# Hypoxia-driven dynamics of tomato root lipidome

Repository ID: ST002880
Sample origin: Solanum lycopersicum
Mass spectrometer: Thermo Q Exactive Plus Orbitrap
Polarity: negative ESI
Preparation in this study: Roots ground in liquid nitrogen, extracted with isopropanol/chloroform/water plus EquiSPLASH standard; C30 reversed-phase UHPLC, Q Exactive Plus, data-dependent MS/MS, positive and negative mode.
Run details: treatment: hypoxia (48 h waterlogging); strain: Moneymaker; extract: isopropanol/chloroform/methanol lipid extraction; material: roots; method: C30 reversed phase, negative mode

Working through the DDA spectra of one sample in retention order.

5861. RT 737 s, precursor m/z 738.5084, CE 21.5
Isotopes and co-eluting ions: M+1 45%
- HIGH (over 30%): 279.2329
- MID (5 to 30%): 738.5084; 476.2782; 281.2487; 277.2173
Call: [M-H]- of PE 18:2_18:2, C41H74NO8P (rule-based lipid annotation).
Fragment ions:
- m/z 277.2173 C18H29O2-
- m/z 279.2329 C18H31O2-
- m/z 281.2487 C18H33O2-
- m/z 476.2782 C23H43NO7P-
- m/z 738.5084 C41H73NO8P- (precursor)

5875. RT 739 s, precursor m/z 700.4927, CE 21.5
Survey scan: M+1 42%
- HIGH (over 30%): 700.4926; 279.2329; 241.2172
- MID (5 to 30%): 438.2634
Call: [M-H]- of PE 15:0_18:2, C38H72NO8P (rule-based lipid annotation).
Fragment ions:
- m/z 241.2172 C15H29O2-
- m/z 279.2329 C18H31O2-
- m/z 438.2634 C20H41NO7P-
- m/z 700.4926 C38H71NO8P- (precursor)

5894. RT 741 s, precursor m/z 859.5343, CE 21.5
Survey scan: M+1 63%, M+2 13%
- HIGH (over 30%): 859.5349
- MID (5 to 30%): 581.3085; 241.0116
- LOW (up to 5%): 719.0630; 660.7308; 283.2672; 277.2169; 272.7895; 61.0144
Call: [M-H]- of PI 36:3, C45H81O13P.
Fragment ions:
- m/z 241.0116 C6H10O8P-
- m/z 277.2169 C18H29O2-
- m/z 581.3085 C27H50O11P-
- m/z 859.5349 C45H80O13P- (precursor)

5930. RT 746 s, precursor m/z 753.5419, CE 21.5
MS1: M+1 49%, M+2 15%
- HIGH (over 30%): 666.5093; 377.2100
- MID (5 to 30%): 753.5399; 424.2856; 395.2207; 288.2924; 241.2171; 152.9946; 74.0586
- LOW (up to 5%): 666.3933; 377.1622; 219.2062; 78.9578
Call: No confident match or formula.

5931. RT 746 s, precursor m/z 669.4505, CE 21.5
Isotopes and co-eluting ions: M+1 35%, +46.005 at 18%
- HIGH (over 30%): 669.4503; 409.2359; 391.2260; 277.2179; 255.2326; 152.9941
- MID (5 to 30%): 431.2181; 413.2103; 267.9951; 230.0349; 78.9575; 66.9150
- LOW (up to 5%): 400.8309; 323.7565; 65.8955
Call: Composition C37H66O8P-; not identified further.
Fragment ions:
- m/z 255.2326 C16H31O2-
- m/z 277.2179 C18H29O2-
- m/z 391.2260 C19H36O6P-
- m/z 409.2359 C19H38O7P-
- m/z 413.2103 C21H34O6P-
- m/z 669.4503 C37H66O8P- (precursor)

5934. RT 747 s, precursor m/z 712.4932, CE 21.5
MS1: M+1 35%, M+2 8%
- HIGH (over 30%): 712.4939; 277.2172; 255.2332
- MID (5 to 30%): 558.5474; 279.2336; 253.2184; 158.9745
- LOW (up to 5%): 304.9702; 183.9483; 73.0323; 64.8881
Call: Ion C39H71NO8P-, likely [M-H]- of C39H72NO8P; structure open. Class: Glycerophospholipids.
Fragment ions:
- m/z 255.2332 C16H31O2-
- m/z 277.2172 C18H29O2-
- m/z 279.2336 C18H31O2-
- m/z 712.4939 C39H71NO8P- (precursor)

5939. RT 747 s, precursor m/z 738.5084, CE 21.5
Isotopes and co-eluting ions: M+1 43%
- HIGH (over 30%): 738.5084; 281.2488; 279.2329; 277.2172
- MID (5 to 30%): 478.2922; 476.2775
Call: phosphatidylethanolamine; PE 36:4; C41H74NO8P; [M-H]-.
Fragment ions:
- m/z 277.2172 C18H29O2-
- m/z 279.2329 C18H31O2-
- m/z 281.2488 C18H33O2-
- m/z 476.2775 C23H43NO7P-
- m/z 738.5084 C41H73NO8P- (precursor)

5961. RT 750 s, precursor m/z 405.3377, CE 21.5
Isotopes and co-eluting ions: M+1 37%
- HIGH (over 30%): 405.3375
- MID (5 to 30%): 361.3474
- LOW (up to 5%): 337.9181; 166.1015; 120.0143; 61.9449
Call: Composition C26H45O3-; not identified further.
Fragment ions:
- m/z 361.3474 C25H45O- (CO2 lost)
- m/z 405.3375 C26H45O3- (precursor)
